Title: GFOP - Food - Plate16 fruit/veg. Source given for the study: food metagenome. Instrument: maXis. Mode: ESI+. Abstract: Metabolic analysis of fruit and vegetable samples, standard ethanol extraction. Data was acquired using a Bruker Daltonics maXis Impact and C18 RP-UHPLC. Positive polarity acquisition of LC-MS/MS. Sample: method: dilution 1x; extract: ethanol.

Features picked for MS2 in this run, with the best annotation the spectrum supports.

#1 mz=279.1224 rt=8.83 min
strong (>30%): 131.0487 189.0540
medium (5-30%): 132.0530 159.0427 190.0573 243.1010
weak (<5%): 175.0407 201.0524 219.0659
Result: Putatively Meranzin (C15H18O5, [M+H]+): COc1ccc2ccc(=O)oc2c1CC(O)C(C)(C)O.
Peak assignments: 243.1010 C15H15O3+ | 189.0540 C11H9O3+ (piece *Cc1c(OC)ccc2ccc(=O)oc12) | 131.0487 C9H7O+

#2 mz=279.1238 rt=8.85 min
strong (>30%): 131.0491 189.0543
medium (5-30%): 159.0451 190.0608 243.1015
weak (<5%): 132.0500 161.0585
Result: Putatively Meranzin (C15H18O5, [M+H]+): COc1ccc2ccc(=O)oc2c1CC(O)C(C)(C)O.
Peak assignments: 243.1015 C15H15O3+ | 189.0543 C11H9O3+ (piece *Cc1c(OC)ccc2ccc(=O)oc12) | 131.0491 C9H7O+

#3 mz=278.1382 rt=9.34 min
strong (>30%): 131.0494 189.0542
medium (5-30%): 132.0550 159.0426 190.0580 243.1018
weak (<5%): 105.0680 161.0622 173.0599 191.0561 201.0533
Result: Likely formula C15H16O4 ([M+NH4]+, ion C15H20NO4+).
Ranked candidates for C15H16O4 [M+NH4]+: Isomeranzin, COc1ccc2ccc(=O)oc2c1CC(=O)C(C)C 14% | Meranzin, COc1ccc2ccc(=O)oc2c1CC1OC1(C)C 7% | something else 79%
Peak assignments: 243.1018 C15H15O3+ | 189.0542 C11H9O3+ | 131.0494 C9H7O+

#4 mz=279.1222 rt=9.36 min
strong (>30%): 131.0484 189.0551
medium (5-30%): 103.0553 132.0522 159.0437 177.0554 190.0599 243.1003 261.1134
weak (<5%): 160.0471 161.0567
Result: Putatively Meranzin (C15H18O5, [M+H]+): COc1ccc2ccc(=O)oc2c1CC(O)C(C)(C)O.
Peak assignments: 189.0551 C11H9O3+ (piece *Cc1c(OC)ccc2ccc(=O)oc12) | 177.0554 C10H9O3+ (piece *c1c(OC)ccc2ccc(=O)oc12) | 159.0437 C10H7O2+ | 131.0484 C9H7O+

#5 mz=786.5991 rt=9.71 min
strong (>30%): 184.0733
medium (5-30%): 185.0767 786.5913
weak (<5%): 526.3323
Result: Composition C44H85NO8P+; not identified further.
Peak assignments: 786.5913 C44H85NO8P+ precursor | 184.0733 C5H15NO4P+

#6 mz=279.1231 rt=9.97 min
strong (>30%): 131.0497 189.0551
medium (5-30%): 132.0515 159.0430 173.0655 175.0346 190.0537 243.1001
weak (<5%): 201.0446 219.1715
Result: Best ion formula, uncertain: C15H19O5+. This ion alone may not settle the call.
Peak assignments: 189.0551 C11H9O3+ | 159.0430 C10H7O2+ | 131.0497 C9H7O+

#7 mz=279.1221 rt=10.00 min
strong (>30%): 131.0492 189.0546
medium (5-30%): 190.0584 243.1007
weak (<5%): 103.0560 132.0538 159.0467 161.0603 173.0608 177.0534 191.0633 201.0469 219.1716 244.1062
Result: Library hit: Meranzin; C15H18O5; [M+H]+; COc1ccc2ccc(=O)oc2c1CC(O)C(C)(C)O.
Peak assignments: 243.1007 C15H15O3+ | 189.0546 C11H9O3+ (piece *Cc1c(OC)ccc2ccc(=O)oc12) | 161.0603 C10H9O2+ | 131.0492 C9H7O+

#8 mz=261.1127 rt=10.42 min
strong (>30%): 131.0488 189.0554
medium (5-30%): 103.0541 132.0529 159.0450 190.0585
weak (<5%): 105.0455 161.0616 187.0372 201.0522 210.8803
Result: Meranzin, C15H18O5, [M+H-H2O]+, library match (level 2). SMILES COc1ccc2ccc(=O)oc2c1CC(O)C(C)(C)O.
Peak assignments: 189.0554 C11H9O3+ | 131.0488 C9H7O+ | 103.0541 C8H7+

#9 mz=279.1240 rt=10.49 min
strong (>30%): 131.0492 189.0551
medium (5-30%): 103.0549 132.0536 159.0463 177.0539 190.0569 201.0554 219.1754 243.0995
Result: Meranzin, C15H18O5, [M+H]+, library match (level 2). SMILES o1c(=O)ccc2ccc(OC)c(CC(O)C(C)(C)O)c12.
Peak assignments: 201.0554 C12H9O3+ | 189.0551 C11H9O3+ (piece *Cc1c(OC)ccc2ccc(=O)oc12) | 177.0539 C10H9O3+ (piece *c1c(OC)ccc2ccc(=O)oc12) | 131.0492 C9H7O+

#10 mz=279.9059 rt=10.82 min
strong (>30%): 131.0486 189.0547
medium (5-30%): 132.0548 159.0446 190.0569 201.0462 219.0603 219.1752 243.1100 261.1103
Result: No annotation.

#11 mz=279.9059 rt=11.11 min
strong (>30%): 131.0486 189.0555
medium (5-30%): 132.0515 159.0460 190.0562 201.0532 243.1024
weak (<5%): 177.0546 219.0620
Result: Unknown.

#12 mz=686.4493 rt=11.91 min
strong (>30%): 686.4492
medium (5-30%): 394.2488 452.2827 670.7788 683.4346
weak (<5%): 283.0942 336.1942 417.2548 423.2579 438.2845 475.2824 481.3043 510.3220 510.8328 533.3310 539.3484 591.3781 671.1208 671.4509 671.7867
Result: Unassigned.

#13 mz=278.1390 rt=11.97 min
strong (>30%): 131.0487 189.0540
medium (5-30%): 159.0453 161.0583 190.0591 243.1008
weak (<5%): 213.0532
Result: Likely formula C15H16O4 ([M+NH4]+, ion C15H20NO4+).
Ranked candidates for C15H16O4 [M+NH4]+: Isomeranzin, COc1ccc2ccc(=O)oc2c1CC(=O)C(C)C 14% | Meranzin, COc1ccc2ccc(=O)oc2c1CC1OC1(C)C 7% | something else 79%
Peak assignments: 243.1008 C15H15O3+ | 189.0540 C11H9O3+ | 131.0487 C9H7O+

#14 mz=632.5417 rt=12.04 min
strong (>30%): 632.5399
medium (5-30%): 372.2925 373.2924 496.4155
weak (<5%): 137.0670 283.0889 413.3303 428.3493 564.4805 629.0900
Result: No annotation.

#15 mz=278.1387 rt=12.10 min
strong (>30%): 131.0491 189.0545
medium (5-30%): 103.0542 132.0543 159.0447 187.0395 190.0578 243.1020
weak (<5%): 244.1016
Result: Likely formula C15H16O4 ([M+NH4]+, ion C15H20NO4+).
Ranked candidates for C15H16O4 [M+NH4]+: Isomeranzin, COc1ccc2ccc(=O)oc2c1CC(=O)C(C)C 14% | Meranzin, COc1ccc2ccc(=O)oc2c1CC1OC1(C)C 7% | something else 79%
Peak assignments: 243.1020 C15H15O3+ | 189.0545 C11H9O3+ | 159.0447 C10H7O2+ | 131.0491 C9H7O+ | 103.0542 C8H7+

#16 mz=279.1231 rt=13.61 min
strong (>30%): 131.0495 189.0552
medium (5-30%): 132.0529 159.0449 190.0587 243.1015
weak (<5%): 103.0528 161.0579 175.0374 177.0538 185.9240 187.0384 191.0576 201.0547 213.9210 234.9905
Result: Composition C15H19O5+; not identified further. This ion alone may not settle the call.
Peak assignments: 243.1015 C15H15O3+ | 189.0552 C11H9O3+ | 159.0449 C10H7O2+ | 131.0495 C9H7O+
